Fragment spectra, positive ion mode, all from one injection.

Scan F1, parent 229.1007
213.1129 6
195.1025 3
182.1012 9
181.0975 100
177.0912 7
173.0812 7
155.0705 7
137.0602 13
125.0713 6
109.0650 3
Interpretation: Likely formula C10H16N2O2S ([M+H]+, ion C10H17N2O2S+). Class: Carboxylic acids and derivatives. (p = 0.93). Eluted at 129 s.
Fragment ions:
  125.0713 C6H9N2O+
  137.0602 C8H9O2+
  181.0975 C9H13N2O2+

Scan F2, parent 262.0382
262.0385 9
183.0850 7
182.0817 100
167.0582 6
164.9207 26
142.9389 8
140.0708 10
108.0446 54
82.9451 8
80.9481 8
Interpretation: Likely formula C9H11NO6S ([M+H]+, ion C9H12NO6S+). Class: Organic sulfuric acids and derivatives. (p = 0.98). Eluted at 43 s.
Fragment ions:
  108.0446 C6H6NO+
  140.0708 C7H10NO2+
  182.0817 C9H12NO3+
  262.0385 precursor
Possible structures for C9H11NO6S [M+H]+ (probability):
  (4-acetamido-2-methoxyphenyl) hydrogen sulfate, COc1cc(NC(C)=O)ccc1OS(=O)(=O)O, p=28%
  COc1ccc(NC(C)=O)cc1OS(=O)(=O)O (in silico), p=15%
  none of these, p=57%

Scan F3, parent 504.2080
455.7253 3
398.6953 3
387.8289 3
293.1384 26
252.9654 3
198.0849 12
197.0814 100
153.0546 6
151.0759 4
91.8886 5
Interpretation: Likely formula C22H30O12 ([M+NH4]+, ion C22H34NO12+). (p = 0.97). Eluted at 183 s.
Fragment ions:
  153.0546 C8H9O3+
  197.0814 C10H13O4+
  293.1384 C16H21O5+

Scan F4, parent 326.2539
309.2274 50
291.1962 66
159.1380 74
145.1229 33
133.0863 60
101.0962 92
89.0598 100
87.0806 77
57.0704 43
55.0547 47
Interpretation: Likely formula C15H32O6 ([M+NH4]+, ion C15H36NO6+). (p = 0.97). Eluted at 209 s.
Fragment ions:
  55.0547 C4H7+
  57.0704 C4H9+
  87.0806 C5H11O+
  89.0598 C4H9O2+
  101.0962 C6H13O+
  133.0863 C6H13O3+
  145.1229 C8H17O2+
  159.1380 C9H19O2+
  309.2274 C15H33O6+
Possible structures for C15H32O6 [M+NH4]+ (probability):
  CCCCOCCOCCCOCCOCCOCCO (in silico), p=12%
  none of these, p=88%

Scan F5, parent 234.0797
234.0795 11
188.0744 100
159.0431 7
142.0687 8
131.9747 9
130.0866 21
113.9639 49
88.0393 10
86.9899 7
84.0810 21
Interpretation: Likely formula C9H15NO4S ([M+H]+, ion C9H16NO4S+). Class: Carboxylic acids and derivatives. (p = 0.95). Eluted at 55 s.
Fragment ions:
  84.0810 C5H10N+
  86.9899 C3H3OS+
  88.0393 C3H6NO2+
  113.9639 C3NO2S+
  130.0866 C6H12NO2+
  131.9747 C3H2NO3S+
  142.0687 C7H12NS+
  188.0744 C8H14NO2S+
  234.0795 precursor
Possible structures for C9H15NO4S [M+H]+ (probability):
  CC(C)CC1(C(=O)O)NC(C(=O)O)CS1 (in silico), p=16%
  none of these, p=84%

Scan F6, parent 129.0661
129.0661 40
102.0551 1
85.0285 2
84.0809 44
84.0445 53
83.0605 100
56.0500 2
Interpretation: Composition C5H9N2O2+; not identified further. Class: Carboxylic acids and derivatives. (p = 1.00). Eluted at 16 s.
Fragment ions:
  83.0605 C4H7N2+
  84.0445 C4H6NO+
  129.0661 precursor
Possible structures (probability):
  Glutamine, NC(=O)CCC(N)C(=O)O as [M+H-H2O]+, p=30%
  2-Amino-4-cyanobutanoic acid, N#CCCC(N)C(=O)O as [M+H]+, p=17%
  5-amino-3,4-dihydro-2H-pyrrole-2-carboxylic acid, NC1=NC(C(=O)O)CC1 as [M+H]+, p=6%
  none of these, p=47%

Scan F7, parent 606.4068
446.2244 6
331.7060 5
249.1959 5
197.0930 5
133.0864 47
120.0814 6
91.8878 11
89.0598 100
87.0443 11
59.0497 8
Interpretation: Likely formula C27H56O13 ([M+NH4]+, ion C27H60NO13+). Class: Organooxygen compounds. (p = 0.93). Eluted at 187 s.
Fragment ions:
  59.0497 C3H7O+
  87.0443 C4H7O2+
  89.0598 C4H9O2+
  133.0864 C6H13O3+

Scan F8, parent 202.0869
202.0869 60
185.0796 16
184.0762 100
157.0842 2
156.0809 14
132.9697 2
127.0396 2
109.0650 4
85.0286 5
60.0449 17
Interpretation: Best formula C12H11NO2 as [M+H]+; not identified further. Eluted at 59 s.
Fragment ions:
  60.0449 C2H6NO+
  85.0286 C4H5O2+
  156.0809 C11H10N+
  184.0762 C12H10NO+
  202.0869 precursor

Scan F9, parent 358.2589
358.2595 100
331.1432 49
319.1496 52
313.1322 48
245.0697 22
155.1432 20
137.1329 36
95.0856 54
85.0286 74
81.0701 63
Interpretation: [M+H]+ of CAR 12:1;O, C19H35NO5 (rule-based lipid annotation). Eluted at 231 s.
Fragment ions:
  81.0701 C6H9+
  85.0286 C4H5O2+
  95.0856 C7H11+
  137.1329 C10H17+
  155.1432 C10H19O+
  358.2595 precursor

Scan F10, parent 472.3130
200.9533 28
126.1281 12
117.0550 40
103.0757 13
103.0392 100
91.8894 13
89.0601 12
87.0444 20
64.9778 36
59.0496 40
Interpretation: Likely formula C21H42O10 ([M+NH4]+, ion C21H46NO10+). (p = 0.94). Eluted at 201 s.
Fragment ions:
  59.0496 C3H7O+
  87.0444 C4H7O2+
  89.0601 C4H9O2+
  103.0392 C4H7O3+
  103.0757 C5H11O2+
  117.0550 C5H9O3+
Possible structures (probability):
  CCCCOCCOCCOCCOCCOCCOCCOCCOCC(=O)OC as [M+NH4]+, p=23%
  COCCOCCOCCOCCOCCOCCOCCOCC(=O)OC(C)(C)C as [M+NH4]+, p=13%
  COCCOCCOCCOCCOCCOCCOCCOCCOCCOCCN as [M+H]+, p=6%
  none of these, p=58%

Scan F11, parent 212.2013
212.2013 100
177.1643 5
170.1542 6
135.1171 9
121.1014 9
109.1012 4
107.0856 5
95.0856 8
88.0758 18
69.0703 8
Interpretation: Composition C13H26NO+; not identified further. (p = 0.98). Eluted at 272 s.
Fragment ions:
  69.0703 C5H9+
  95.0856 C7H11+
  107.0856 C8H11+
  109.1012 C8H13+
  135.1171 C10H15+
  170.1542 C10H20NO+
  177.1643 C13H21+
  212.2013 precursor

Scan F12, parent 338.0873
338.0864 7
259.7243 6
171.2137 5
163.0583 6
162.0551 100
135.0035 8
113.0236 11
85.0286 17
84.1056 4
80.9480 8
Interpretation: Likely formula C15H15NO8 ([M+H]+, ion C15H16NO8+). Class: Organooxygen compounds. (p = 0.97). Eluted at 132 s.
Fragment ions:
  85.0286 C4H5O2+
  113.0236 C5H5O3+
  162.0551 C9H8NO2+
  338.0864 precursor
Possible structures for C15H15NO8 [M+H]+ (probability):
  O=C(O)C1OC(Oc2cnc3c(O)cccc3c2)C(O)C(O)C1O, p=10%
  none of these, p=90%

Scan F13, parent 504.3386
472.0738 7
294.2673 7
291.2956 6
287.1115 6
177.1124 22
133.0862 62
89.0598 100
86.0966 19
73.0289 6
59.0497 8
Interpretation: Likely formula C22H46O11 ([M+NH4]+, ion C22H50NO11+). Class: Organooxygen compounds. (p = 0.95). Eluted at 172 s.
Fragment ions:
  59.0497 C3H7O+
  73.0289 C3H5O2+
  89.0598 C4H9O2+
  133.0862 C6H13O3+
  177.1124 C8H17O4+
Possible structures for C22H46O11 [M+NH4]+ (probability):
  CC(O)COC(C)COCCOCCOCCOCCOCCOCCOCCOCCO (in silico), p=8%
  COCCOCCOCCOCCOCCOCCOCCOCCOCCOCCOC, p=8%
  COCCOCCOCCOCCOCCOCCOCCOCCOCCOCCCO, p=3%
  none of these, p=81%

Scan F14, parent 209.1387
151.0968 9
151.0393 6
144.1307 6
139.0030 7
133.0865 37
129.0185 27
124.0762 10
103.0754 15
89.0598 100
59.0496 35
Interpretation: Likely formula C9H20O5 ([M+H]+, ion C9H21O5+). Class: Organooxygen compounds. (p = 0.96). Eluted at 61 s.
Fragment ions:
  59.0496 C3H7O+
  89.0598 C4H9O2+
  103.0754 C5H11O2+
  133.0865 C6H13O3+
  151.0968 C6H15O4+
Possible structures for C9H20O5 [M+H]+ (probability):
  2-[2-[2-(2-hydroxyethoxy)ethoxy]ethoxy]propan-1-ol, CC(CO)OCCOCCOCCO (in silico), p=16%
  COCCOCCOCCOCCO, p=6%
  none of these, p=78%

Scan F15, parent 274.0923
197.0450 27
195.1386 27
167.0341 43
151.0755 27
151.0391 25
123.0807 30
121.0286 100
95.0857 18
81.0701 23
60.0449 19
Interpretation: Composition C11H16NO7+; not identified further. (p = 0.98). Eluted at 223 s.
Fragment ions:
  60.0449 C2H6NO+
  81.0701 C6H9+
  95.0857 C7H11+
  121.0286 C7H5O2+
  123.0807 C8H11O+
  151.0391 C8H7O3+
  151.0755 C9H11O2+
  167.0341 C8H7O4+
  197.0450 C9H9O5+
Possible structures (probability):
  N-acetylneuraminate, CC(=O)NC1C(O)CC(O)(C(=O)O)OC1C(O)C(O)CO as [M+H-2H2O]+, p=30%
  5-N-Acetyl-2-deoxy-2,3-didehydro-neuraminic acid, CC(=O)NC1C(O)C=C(C(=O)O)OC1C(O)C(O)CO as [M+H-H2O]+, p=29%
  Aceneuramic acid, CC(=O)NC(C(O)CC(=O)C(=O)O)C(O)C(O)C(O)CO as [M+H-2H2O]+, p=4%
  none of these, p=37%

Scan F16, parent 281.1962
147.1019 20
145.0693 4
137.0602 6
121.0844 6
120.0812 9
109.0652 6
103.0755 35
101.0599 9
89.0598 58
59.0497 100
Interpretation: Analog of 2,5,8,11,14-Pentaoxahexadecan-16-ol (COCCOCCOCCOCCOCCO); mass difference +28.0313, +C2H4. 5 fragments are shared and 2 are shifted. That gives C13H28O6 ([M+H]+). Treat the relationship as a lead only. Eluted at 155 s.
Fragment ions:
  59.0497 C3H7O+
  89.0598 C4H9O2+
  103.0755 C5H11O2+
  147.1019 C7H15O3+

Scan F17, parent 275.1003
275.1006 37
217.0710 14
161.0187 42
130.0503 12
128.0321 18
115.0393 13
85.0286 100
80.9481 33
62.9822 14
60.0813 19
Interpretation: Likely formula C12H16N2O4 ([M+Na]+, ion C12H16N2NaO4+). Class: Carboxylic acids and derivatives. (p = 0.97). Eluted at 29 s.
Fragment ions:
  60.0813 C3H10N+
  85.0286 C4H5O2+
  115.0393 C5H7O3+
  128.0321 C3H7NNaO3+
  130.0503 C5H8NO3+
  217.0710 C10H12NNaO3+•
  275.1006 precursor
Possible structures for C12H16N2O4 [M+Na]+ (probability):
  H-Phe-Ser-OH, NC(Cc1ccccc1)C(=O)NC(CO)C(=O)O, p=5%
  Ser-phe, NC(CO)C(=O)NC(Cc1ccccc1)C(=O)O, p=5%
  none of these, p=90%

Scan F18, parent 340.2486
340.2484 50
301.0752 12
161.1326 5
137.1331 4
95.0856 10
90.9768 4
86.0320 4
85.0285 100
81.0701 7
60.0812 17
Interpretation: CAR 12:2, C19H33NO4, [M+H]+; acylcarnitine by its class-specific fragments. Eluted at 252 s.
Fragment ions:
  60.0812 C3H10N+
  81.0701 C6H9+
  85.0285 C4H5O2+
  95.0856 C7H11+
  161.1326 C12H17+
  340.2484 precursor

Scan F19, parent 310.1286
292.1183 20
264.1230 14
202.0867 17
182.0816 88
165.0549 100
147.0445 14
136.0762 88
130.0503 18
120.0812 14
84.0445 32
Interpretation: Composition C15H20NO6+; not identified further. Class: Carboxylic acids and derivatives. (p = 0.99). Eluted at 34 s.
Fragment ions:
  84.0445 C4H6NO+
  120.0812 C8H10N+
  130.0503 C5H8NO3+
  136.0762 C8H10NO+
  147.0445 C9H7O2+
  165.0549 C9H9O3+
  182.0816 C9H12NO3+
  202.0867 C12H12NO2+
  264.1230 C14H18NO4+
  292.1183 C15H18NO5+

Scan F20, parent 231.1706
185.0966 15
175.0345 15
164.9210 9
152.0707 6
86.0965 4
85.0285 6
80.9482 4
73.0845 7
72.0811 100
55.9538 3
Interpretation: Likely formula C11H22N2O3 ([M+H]+, ion C11H23N2O3+). Class: Carboxylic acids and derivatives. (p = 0.93). Eluted at 70 s.
Fragment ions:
  72.0811 C4H10N+
  85.0285 C4H5O2+
Possible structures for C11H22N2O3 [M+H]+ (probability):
  ValylIsoleucine, CCC(C)C(NC(=O)C(N)C(C)C)C(=O)O, p=23%
  Valylleucine, CC(C)CC(NC(=O)C(N)C(C)C)C(=O)O, p=12%
  none of these, p=65%

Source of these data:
Organism: Homo sapiens
MS platform: Q Exactive
Study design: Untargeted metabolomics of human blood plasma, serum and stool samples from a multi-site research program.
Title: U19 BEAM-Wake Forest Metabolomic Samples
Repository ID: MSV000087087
